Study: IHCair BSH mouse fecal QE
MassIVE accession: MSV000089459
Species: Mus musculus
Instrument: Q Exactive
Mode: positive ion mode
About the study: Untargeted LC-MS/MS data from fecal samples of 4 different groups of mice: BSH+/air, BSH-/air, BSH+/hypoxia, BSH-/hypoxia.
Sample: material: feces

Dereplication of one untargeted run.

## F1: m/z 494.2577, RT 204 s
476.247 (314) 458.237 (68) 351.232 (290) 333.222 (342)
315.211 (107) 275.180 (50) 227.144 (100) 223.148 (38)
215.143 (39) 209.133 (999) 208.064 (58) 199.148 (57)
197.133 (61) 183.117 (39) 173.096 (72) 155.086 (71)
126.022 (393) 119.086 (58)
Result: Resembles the [M+H-2H2O]+ spectrum of Taurocholic acid (CC(CCC(=O)NCCS(=O)(=O)O)C1CCC2C3C(O)CC4CC(O)CCC4(C)C3CC(O)C12C, m/z 480.2778); the precursor differs by +O -H2. (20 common, 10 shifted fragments) Ion formula C26H40NO6S+. The scaffold is a hypothesis.
Fragment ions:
- 476.247: C26H38NO5S+
- 351.232: C24H31O2+
- 333.222: C24H29O+
- 227.144: C16H19O+
- 223.148: C17H19+
- 215.143: C15H19O+
- 209.133: C16H17+
- 208.064: C7H14NO4S+
- 199.148: C15H19+
- 197.133: C15H17+
- 183.117: C14H15+
- 173.096: C12H13O+
- 126.022: C2H8NO3S+
- 119.086: C9H11+

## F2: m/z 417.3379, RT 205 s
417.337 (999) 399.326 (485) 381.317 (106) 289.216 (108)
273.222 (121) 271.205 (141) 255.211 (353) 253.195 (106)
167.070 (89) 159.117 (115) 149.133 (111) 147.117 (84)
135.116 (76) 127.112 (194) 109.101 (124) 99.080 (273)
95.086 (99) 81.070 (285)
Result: Ion formula C27H45O3+; adduct and structure open. Likely class: Steroids and steroid derivatives.
Fragment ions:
- 417.337: C27H45O3+ precursor
- 399.326: C27H43O2+
- 381.317: C27H41O+
- 289.216: C19H29O2+
- 273.222: C19H29O+
- 271.205: C19H27O+
- 255.211: C19H27+
- 167.070: C9H11O3+
- 159.117: C12H15+
- 149.133: C11H17+
- 147.117: C11H15+
- 135.116: C10H15+
- 127.112: C8H15O+
- 109.101: C8H13+
- 99.080: C6H11O+
- 95.086: C7H11+
- 81.070: C6H9+

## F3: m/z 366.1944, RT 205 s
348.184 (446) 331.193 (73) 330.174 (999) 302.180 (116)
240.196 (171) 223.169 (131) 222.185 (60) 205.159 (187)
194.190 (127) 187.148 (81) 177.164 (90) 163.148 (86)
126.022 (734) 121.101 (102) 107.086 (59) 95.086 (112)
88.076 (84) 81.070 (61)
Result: C16H32NO6S+; most likely C16H31NO6S as [M+H]+. No structure assigned. Likely class: Fatty Acyls.
Fragment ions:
- 348.184: C16H30NO5S+
- 330.174: C16H28NO4S+
- 302.180: C15H28NO3S+
- 240.196: C14H26NO2+
- 223.169: C14H23O2+
- 222.185: C14H24NO+
- 205.159: C14H21O+
- 194.190: C13H24N+
- 187.148: C14H19+
- 177.164: C13H21+
- 163.148: C12H19+
- 126.022: C2H8NO3S+
- 121.101: C9H13+
- 107.086: C8H11+
- 95.086: C7H11+
- 88.076: C4H10NO+
- 81.070: C6H9+
Possible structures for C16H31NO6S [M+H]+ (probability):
- O=C(O)CCCCCCCCCCCCC(=O)NCCS(=O)(=O)O (in silico), p=0.18
- not listed, p=0.82

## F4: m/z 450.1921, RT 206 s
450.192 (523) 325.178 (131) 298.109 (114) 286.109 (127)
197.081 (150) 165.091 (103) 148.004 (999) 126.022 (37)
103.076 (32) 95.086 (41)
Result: C21H33NNaO6S+; most likely C21H33NO6S as [M+Na]+. No structure assigned.
Fragment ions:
- 450.192: C21H33NNaO6S+ precursor
- 325.178: C19H26NaO3+
- 298.109: C12H21NNaO4S+
- 286.109: C11H21NNaO4S+
- 197.081: C10H13O4+
- 165.091: C10H13O2+
- 95.086: C7H11+
Possible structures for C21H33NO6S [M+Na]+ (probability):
- Cc1c(C)c2c(c(C)c1O)CCC(C)(CCCC(C)C(=O)NCCS(=O)(=O)O)O2 (in silico), p=0.19
- not listed, p=0.81

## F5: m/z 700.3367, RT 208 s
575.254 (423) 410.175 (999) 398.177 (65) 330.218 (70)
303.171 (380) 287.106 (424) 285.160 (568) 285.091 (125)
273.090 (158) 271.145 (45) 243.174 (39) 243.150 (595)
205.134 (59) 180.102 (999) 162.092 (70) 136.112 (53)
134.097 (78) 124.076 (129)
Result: C35H50N5O8S+; most likely C35H49N5O8S as [M+H]+. No structure assigned.
Fragment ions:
- 575.254: C28H39N4O7S+
- 410.175: C19H28N3O5S+
- 330.218: C19H28N3O2+
- 303.171: C17H23N2O3+
- 243.150: C15H19N2O+
- 205.134: C12H17N2O+
- 180.102: C10H14NO2+
- 162.092: C10H12NO+
- 136.112: C9H14N+
- 134.097: C9H12N+
- 124.076: C7H10NO+
Possible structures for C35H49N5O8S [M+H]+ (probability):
- CCC1=C(C)C(Cc2[nH]c(Cc3[nH]c(CC4NC(=O)C(C)=C4CC)c(C)c3CCC(=O)O)c(CCC(=O)NCCS(=O)(=O)O)c2C)NC1=O (in silico), p=0.06
- CCC1=C(C)C(Cc2[nH]c(Cc3[nH]c(CC4NC(=O)C(C)=C4CC)c(C)c3CCC(=O)NCCS(=O)(=O)O)c(CCC(=O)O)c2C)NC1=O (in silico), p=0.05
- not listed, p=0.89

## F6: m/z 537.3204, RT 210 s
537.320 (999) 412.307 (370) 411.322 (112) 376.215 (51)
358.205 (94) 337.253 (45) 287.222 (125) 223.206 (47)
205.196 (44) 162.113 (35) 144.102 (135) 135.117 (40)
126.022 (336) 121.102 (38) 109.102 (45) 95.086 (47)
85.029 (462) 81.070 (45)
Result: C25H49N2O8S+; most likely C25H48N2O8S as [M+H]+. No structure assigned. Likely class: Fatty Acyls.
Fragment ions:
- 537.320: C25H49N2O8S+ precursor
- 412.307: C23H42NO5+
- 411.322: C23H43N2O4+
- 376.215: C18H34NO5S+
- 358.205: C18H32NO4S+
- 287.222: C16H31O4+
- 223.206: C15H27O+
- 205.196: C15H25+
- 162.113: C7H16NO3+
- 144.102: C7H14NO2+
- 135.117: C10H15+
- 126.022: C2H8NO3S+
- 121.102: C9H13+
- 109.102: C8H13+
- 95.086: C7H11+
- 85.029: C4H5O2+
- 81.070: C6H9+
Possible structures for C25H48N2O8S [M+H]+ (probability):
- C[N+](C)(C)CC(CC(=O)[O-])OC(=O)CCCCCCCCCCCCCCC(=O)NCCS(=O)(=O)O (in silico), p=0.22
- not listed, p=0.78

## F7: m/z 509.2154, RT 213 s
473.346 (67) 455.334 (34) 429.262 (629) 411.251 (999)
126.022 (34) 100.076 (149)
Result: C24H38NaO8S+; most likely C24H38O8S as [M+Na]+. No structure assigned.
Fragment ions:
- 429.262: C24H38NaO5+
- 411.251: C24H36NaO4+
Possible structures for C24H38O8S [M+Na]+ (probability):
- CC(CCC(=O)O)C1CCC2C3C(OS(=O)(=O)O)CC4CC(=O)CCC4(C)C3CC(O)C12C, p=0.06
- CC(CCC(=O)O)C1CCC2C3C(O)C=C4CC(OS(=O)(=O)O)CCC4(C)C3CC(O)C12C (in silico), p=0.04
- not listed, p=0.90

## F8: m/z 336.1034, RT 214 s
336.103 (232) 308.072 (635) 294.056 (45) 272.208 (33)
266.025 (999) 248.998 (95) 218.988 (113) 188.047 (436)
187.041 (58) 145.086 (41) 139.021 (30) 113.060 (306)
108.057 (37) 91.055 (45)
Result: Putatively Fenamiphos-sulfone (C13H22NO5PS, [M+H]+): CCOP(=O)(NC(C)C)Oc1ccc(S(C)(=O)=O)c(C)c1.
Fragment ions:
- 336.103: C13H23NO5PS+ precursor
- 308.072: C11H19NO5PS+
- 294.056: C10H17NO5PS+
- 266.025: C8H13NO5PS+
- 248.998: C8H10O5PS+
- 218.988: C7H8O4PS+
- 188.047: C7H11NO3P+

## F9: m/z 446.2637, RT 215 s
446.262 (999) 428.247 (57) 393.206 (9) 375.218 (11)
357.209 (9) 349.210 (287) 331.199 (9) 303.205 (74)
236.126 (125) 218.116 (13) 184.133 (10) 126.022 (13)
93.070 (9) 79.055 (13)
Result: C22H37N3NaO5+; most likely C22H37N3O5 as [M+Na]+. No structure assigned.
Fragment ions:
- 446.262: C22H37N3NaO5+ precursor
- 349.210: C17H30N2NaO4+
- 303.205: C16H28N2NaO2+
- 236.126: C11H19NNaO3+
- 218.116: C11H17NNaO2+
- 79.055: C6H7+

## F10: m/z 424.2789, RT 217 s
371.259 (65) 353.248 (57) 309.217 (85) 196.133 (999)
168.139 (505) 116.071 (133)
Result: C22H38N3O5+; most likely C22H37N3O5 as [M+H]+. No structure assigned.
Fragment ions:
- 309.217: C17H29N2O3+
- 196.133: C11H18NO2+
- 168.139: C10H18NO+
- 116.071: C5H10NO2+

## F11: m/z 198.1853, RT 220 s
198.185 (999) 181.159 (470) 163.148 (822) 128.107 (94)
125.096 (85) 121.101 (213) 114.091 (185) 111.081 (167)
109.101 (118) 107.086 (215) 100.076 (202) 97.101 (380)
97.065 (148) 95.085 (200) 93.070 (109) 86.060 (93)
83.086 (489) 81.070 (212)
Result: Level 3: related to the [M+H-H2O]+ ion of 3-hydroxylauric acid, CCCCCCCCCC(O)CC(=O)O, with +HN -O (-0.9840 Da). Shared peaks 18, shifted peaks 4. Ion formula C12H24NO+. Likely change: O replaced by NH (such as acid to amide).
Fragment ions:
- 198.185: C12H24NO+ precursor
- 181.159: C12H21O+
- 163.148: C12H19+
- 128.107: C7H14NO+
- 125.096: C8H13O+
- 121.101: C9H13+
- 114.091: C6H12NO+
- 111.081: C7H11O+
- 109.101: C8H13+
- 107.086: C8H11+
- 100.076: C5H10NO+
- 97.101: C7H13+
- 97.065: C6H9O+
- 95.085: C7H11+
- 93.070: C7H9+
- 86.060: C4H8NO+
- 83.086: C6H11+
- 81.070: C6H9+

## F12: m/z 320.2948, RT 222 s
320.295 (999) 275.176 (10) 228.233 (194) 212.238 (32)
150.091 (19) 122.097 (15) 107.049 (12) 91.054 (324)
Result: C21H38NO+; most likely C21H38NO as [M]+. No structure assigned. Likely class: Benzene and substituted derivatives.
Fragment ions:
- 320.295: C21H38NO+ precursor
- 228.233: C14H30NO+
- 212.238: C14H30N+
- 150.091: C9H12NO+
- 122.097: C8H12N+
- 91.054: C7H7+
Possible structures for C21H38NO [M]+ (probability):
- benzyl-(12-hydroxydodecyl)-dimethylazanium, C[N+](C)(CCCCCCCCCCCCO)Cc1ccccc1, p=0.48
- benzyl-(2-hydroxydodecyl)-dimethylazanium, CCCCCCCCCCC(O)C[N+](C)(C)Cc1ccccc1, p=0.12
- benzyl-(11-hydroxydodecyl)-dimethylazanium, CC(O)CCCCCCCCCC[N+](C)(C)Cc1ccccc1, p=0.10
- not listed, p=0.30

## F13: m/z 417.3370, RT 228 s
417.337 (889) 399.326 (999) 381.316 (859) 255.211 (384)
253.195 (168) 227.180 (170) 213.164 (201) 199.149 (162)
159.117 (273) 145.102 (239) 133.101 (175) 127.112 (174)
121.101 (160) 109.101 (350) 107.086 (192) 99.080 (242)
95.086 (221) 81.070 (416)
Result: Ion formula C27H45O3+; adduct and structure open.
Fragment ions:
- 417.337: C27H45O3+ precursor
- 399.326: C27H43O2+
- 381.316: C27H41O+
- 255.211: C19H27+
- 227.180: C17H23+
- 213.164: C16H21+
- 199.149: C15H19+
- 159.117: C12H15+
- 145.102: C11H13+
- 133.101: C10H13+
- 127.112: C8H15O+
- 121.101: C9H13+
- 109.101: C8H13+
- 107.086: C8H11+
- 99.080: C6H11O+
- 95.086: C7H11+
- 81.070: C6H9+

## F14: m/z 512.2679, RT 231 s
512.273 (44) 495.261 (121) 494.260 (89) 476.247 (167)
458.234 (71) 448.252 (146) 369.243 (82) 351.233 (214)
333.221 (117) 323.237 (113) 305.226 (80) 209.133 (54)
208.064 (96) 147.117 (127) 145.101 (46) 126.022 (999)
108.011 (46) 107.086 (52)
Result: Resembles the [M+H-H2O]+ spectrum of taurohyocholic acid (CC(CCC(=O)NCCS(=O)(=O)O)C1CCC2C3C(O)C(O)C4CC(O)CCC4(C)C3CCC12C, m/z 498.2884); the precursor differs by +O -H2. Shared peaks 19, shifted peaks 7. Ion formula C26H42NO7S+. The scaffold is a hypothesis.
Fragment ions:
- 512.273: C26H42NO7S+ precursor
- 494.260: C26H40NO6S+
- 476.247: C26H38NO5S+
- 369.243: C24H33O3+
- 351.233: C24H31O2+
- 333.221: C24H29O+
- 208.064: C7H14NO4S+
- 147.117: C11H15+
- 145.101: C11H13+
- 126.022: C2H8NO3S+
- 108.011: C2H6NO2S+

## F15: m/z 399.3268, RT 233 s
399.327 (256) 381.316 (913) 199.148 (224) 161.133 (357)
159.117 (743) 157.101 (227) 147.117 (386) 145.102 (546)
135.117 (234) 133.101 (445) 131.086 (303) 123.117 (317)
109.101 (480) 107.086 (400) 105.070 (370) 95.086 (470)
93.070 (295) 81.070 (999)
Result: Ion formula C27H43O2+; adduct and structure open. Likely class: Steroids and steroid derivatives.
Fragment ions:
- 399.327: C27H43O2+ precursor
- 381.316: C27H41O+
- 199.148: C15H19+
- 161.133: C12H17+
- 159.117: C12H15+
- 157.101: C12H13+
- 147.117: C11H15+
- 145.102: C11H13+
- 135.117: C10H15+
- 133.101: C10H13+
- 131.086: C10H11+
- 123.117: C9H15+
- 109.101: C8H13+
- 107.086: C8H11+
- 105.070: C8H9+
- 95.086: C7H11+
- 93.070: C7H9+
- 81.070: C6H9+

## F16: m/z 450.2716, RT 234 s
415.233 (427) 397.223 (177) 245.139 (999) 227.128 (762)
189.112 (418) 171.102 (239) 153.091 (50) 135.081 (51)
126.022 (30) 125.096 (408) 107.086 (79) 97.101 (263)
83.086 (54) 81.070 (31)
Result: Tentative composition C21H40NO9+.
Fragment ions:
- 415.233: C21H35O8+
- 397.223: C21H33O7+
- 245.139: C12H21O5+
- 227.128: C12H19O4+
- 189.112: C9H17O4+
- 171.102: C9H15O3+
- 153.091: C9H13O2+
- 135.081: C9H11O+
- 125.096: C8H13O+
- 107.086: C8H11+
- 97.101: C7H13+
- 83.086: C6H11+

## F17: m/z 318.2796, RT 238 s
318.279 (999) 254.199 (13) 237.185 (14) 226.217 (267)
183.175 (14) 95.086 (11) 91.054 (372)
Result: Ion formula C21H36NO+; adduct and structure open. Likely class: Benzene and substituted derivatives.
Fragment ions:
- 318.279: C21H36NO+ precursor
- 226.217: C14H28NO+
- 91.054: C7H7+

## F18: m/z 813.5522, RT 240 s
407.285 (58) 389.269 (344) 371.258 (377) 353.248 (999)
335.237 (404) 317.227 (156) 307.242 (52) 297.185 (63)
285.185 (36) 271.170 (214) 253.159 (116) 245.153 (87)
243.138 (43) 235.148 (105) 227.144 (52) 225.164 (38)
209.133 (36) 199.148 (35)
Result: Ion formula C48H77O10+; adduct and structure open. Likely class: Steroids and steroid derivatives.
Fragment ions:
- 389.269: C24H37O4+
- 371.258: C24H35O3+
- 353.248: C24H33O2+
- 335.237: C24H31O+
- 317.227: C24H29+
- 307.242: C23H31+
- 297.185: C20H25O2+
- 271.170: C18H23O2+
- 253.159: C18H21O+
- 245.153: C16H21O2+
- 243.138: C16H19O2+
- 235.148: C18H19+
- 227.144: C16H19O+

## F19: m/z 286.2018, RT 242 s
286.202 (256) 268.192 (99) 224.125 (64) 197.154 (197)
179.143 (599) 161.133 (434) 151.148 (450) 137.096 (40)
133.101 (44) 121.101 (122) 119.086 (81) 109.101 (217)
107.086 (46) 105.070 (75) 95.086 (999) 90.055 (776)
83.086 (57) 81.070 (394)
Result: Ion formula C15H28NO4+; adduct and structure open. Likely class: Carboxylic acids and derivatives.
Fragment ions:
- 286.202: C15H28NO4+ precursor
- 268.192: C15H26NO3+
- 197.154: C12H21O2+
- 179.143: C12H19O+
- 161.133: C12H17+
- 151.148: C11H19+
- 137.096: C9H13O+
- 133.101: C10H13+
- 121.101: C9H13+
- 119.086: C9H11+
- 109.101: C8H13+
- 107.086: C8H11+
- 105.070: C8H9+
- 95.086: C7H11+
- 90.055: C3H8NO2+
- 83.086: C6H11+
- 81.070: C6H9+

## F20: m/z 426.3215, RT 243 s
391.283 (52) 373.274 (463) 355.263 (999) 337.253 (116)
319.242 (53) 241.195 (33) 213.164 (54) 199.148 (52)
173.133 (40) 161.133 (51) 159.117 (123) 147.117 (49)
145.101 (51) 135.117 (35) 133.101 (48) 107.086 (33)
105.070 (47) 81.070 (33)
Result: Ion formula C24H44NO5+; adduct and structure open. Likely class: Steroids and steroid derivatives.
Fragment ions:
- 391.283: C24H39O4+
- 373.274: C24H37O3+
- 355.263: C24H35O2+
- 337.253: C24H33O+
- 213.164: C16H21+
- 199.148: C15H19+
- 173.133: C13H17+
- 161.133: C12H17+
- 159.117: C12H15+
- 147.117: C11H15+
- 145.101: C11H13+
- 133.101: C10H13+
- 105.070: C8H9+

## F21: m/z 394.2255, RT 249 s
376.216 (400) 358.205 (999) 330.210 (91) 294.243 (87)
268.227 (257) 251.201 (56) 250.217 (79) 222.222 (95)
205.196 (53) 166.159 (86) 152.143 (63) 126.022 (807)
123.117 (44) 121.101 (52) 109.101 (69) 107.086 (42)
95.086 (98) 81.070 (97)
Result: C18H36NO6S+; most likely C18H35NO6S as [M+H]+. No structure assigned. Likely class: Fatty Acyls.
Fragment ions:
- 376.216: C18H34NO5S+
- 358.205: C18H32NO4S+
- 330.210: C17H32NO3S+
- 294.243: C18H32NO2+
- 268.227: C16H30NO2+
- 251.201: C16H27O2+
- 250.217: C16H28NO+
- 222.222: C15H28N+
- 205.196: C15H25+
- 166.159: C11H20N+
- 152.143: C10H18N+
- 126.022: C2H8NO3S+
- 123.117: C9H15+
- 121.101: C9H13+
- 109.101: C8H13+
- 107.086: C8H11+
- 95.086: C7H11+
- 81.070: C6H9+
Possible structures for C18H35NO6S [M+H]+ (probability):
- O=C(O)CCCCCCCCCCCCCCC(=O)NCCS(=O)(=O)O (in silico), p=0.19
- not listed, p=0.81

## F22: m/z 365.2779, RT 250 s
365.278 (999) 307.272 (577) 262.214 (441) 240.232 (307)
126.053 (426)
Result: [M+Na]+ of C19H38N2O3: Lauramidopropyl betaine, CCCCCCCCCCCC(=O)NCCC[N+](C)(C)CC(=O)[O-], or an isomer much like it. Likely class: Carboxylic acids and derivatives.
Fragment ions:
- 365.278: C19H38N2NaO3+ precursor
- 307.272: C17H36N2NaO+
- 262.214: C15H29NNaO+
- 240.232: C15H30NO+
- 126.053: C4H9NNaO2+
Possible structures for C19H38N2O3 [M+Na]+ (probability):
- Lauramidopropyl betaine, CCCCCCCCCCCC(=O)NCCC[N+](C)(C)CC(=O)[O-], p=0.94
- not listed, p=0.06

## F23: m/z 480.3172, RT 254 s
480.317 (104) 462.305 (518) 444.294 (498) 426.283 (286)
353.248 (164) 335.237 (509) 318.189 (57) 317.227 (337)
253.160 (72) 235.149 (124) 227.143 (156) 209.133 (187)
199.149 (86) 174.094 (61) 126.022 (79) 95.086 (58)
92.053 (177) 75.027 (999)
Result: C27H46NO4S+; most likely C27H45NO4S as [M+H]+. No structure assigned. Likely class: Steroids and steroid derivatives.
Fragment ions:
- 480.317: C27H46NO4S+ precursor
- 462.305: C27H44NO3S+
- 444.294: C27H42NO2S+
- 426.283: C27H40NOS+
- 353.248: C24H33O2+
- 335.237: C24H31O+
- 318.189: C19H28NOS+
- 317.227: C24H29+
- 253.160: C18H21O+
- 235.149: C18H19+
- 227.143: C16H19O+
- 209.133: C16H17+
- 199.149: C15H19+
- 174.094: C8H16NOS+
- 126.022: C2H8NO3S+
- 95.086: C7H11+
- 92.053: C3H10NS+
- 75.027: C3H7S+
Possible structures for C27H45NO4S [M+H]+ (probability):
- CSCCNC(=O)CCC(C)C1CCC2C3C(O)CC4CC(O)CCC4(C)C3CC(=O)C12C (in silico), p=0.14
- not listed, p=0.86

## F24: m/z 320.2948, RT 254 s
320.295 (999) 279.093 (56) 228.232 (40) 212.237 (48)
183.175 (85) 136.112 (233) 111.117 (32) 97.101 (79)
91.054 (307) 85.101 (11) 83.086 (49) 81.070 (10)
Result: C21H38NO+; most likely C21H38NO as [M]+. No structure assigned.
Fragment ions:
- 320.295: C21H38NO+ precursor
- 228.232: C14H30NO+
- 212.237: C14H30N+
- 183.175: C12H23O+
- 136.112: C9H14N+
- 111.117: C8H15+
- 97.101: C7H13+
- 91.054: C7H7+
- 83.086: C6H11+

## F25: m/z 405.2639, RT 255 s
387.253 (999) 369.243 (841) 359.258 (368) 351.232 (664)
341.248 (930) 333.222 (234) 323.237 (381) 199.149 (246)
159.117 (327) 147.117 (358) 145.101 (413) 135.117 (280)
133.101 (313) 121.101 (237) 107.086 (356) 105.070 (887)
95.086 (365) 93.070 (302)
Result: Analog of 12-Ketolithocholic acid (CC(CCC(=O)O)C1CCC2C3CCC4CC(O)CCC4(C)C3CC(=O)C12C); mass difference +13.9793, +O -H2. 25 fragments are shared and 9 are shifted. So [M+H]+ of C24H36O5. The formula is firmer than the structure.
Fragment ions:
- 387.253: C24H35O4+
- 369.243: C24H33O3+
- 351.232: C24H31O2+
- 341.248: C23H33O2+
- 333.222: C24H29O+
- 323.237: C23H31O+
- 199.149: C15H19+
- 159.117: C12H15+
- 147.117: C11H15+
- 145.101: C11H13+
- 135.117: C10H15+
- 133.101: C10H13+
- 121.101: C9H13+
- 107.086: C8H11+
- 105.070: C8H9+
- 95.086: C7H11+
- 93.070: C7H9+

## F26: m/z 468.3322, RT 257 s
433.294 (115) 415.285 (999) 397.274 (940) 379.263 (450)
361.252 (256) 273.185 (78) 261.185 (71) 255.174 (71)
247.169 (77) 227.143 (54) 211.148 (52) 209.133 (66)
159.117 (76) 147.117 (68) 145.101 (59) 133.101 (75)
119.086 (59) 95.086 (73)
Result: Ion formula C26H46NO6+; adduct and structure open. Likely class: Steroids and steroid derivatives.
Fragment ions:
- 433.294: C26H41O5+
- 415.285: C26H39O4+
- 397.274: C26H37O3+
- 379.263: C26H35O2+
- 261.185: C17H25O2+
- 255.174: C18H23O+
- 247.169: C16H23O2+
- 227.143: C16H19O+
- 211.148: C16H19+
- 209.133: C16H17+
- 159.117: C12H15+
- 147.117: C11H15+
- 145.101: C11H13+
- 133.101: C10H13+
- 119.086: C9H11+
- 95.086: C7H11+

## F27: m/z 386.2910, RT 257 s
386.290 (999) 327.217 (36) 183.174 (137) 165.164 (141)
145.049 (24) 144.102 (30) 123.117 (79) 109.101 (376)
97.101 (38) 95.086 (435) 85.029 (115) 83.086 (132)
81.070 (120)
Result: Ion formula C21H40NO5+; adduct and structure open.
Fragment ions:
- 386.290: C21H40NO5+ precursor
- 327.217: C18H31O5+
- 183.174: C12H23O+
- 165.164: C12H21+
- 145.049: C6H9O4+
- 144.102: C7H14NO2+
- 123.117: C9H15+
- 109.101: C8H13+
- 97.101: C7H13+
- 95.086: C7H11+
- 85.029: C4H5O2+
- 83.086: C6H11+
- 81.070: C6H9+

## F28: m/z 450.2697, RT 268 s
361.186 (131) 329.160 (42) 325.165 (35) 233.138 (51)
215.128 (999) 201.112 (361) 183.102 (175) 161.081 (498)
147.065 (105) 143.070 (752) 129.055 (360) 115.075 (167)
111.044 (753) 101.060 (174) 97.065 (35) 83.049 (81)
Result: C21H40NO9+; most likely C21H36O9 as [M+NH4]+. No structure assigned.
Fragment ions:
- 361.186: C17H29O8+
- 233.138: C11H21O5+
- 215.128: C11H19O4+
- 201.112: C10H17O4+
- 183.102: C10H15O3+
- 161.081: C7H13O4+
- 147.065: C6H11O4+
- 143.070: C7H11O3+
- 129.055: C6H9O3+
- 115.075: C6H11O2+
- 111.044: C6H7O2+
- 101.060: C5H9O2+
- 83.049: C5H7O+

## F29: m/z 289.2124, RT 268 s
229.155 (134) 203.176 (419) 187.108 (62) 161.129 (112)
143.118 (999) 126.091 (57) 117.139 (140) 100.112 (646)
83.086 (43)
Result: C14H29N2O4+; most likely C14H28N2O4 as [M+H]+. No structure assigned.
Fragment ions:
- 229.155: C11H21N2O3+
- 203.176: C10H23N2O2+
- 187.108: C8H15N2O3+
- 161.129: C7H17N2O2+
- 143.118: C7H15N2O+
- 126.091: C7H12NO+
- 117.139: C6H17N2+
- 100.112: C6H14N+
- 83.086: C6H11+
Possible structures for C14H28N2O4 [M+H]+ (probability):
- CC(C)OC(=O)NCCCCCCNC(=O)OC(C)C, p=0.19
- not listed, p=0.81
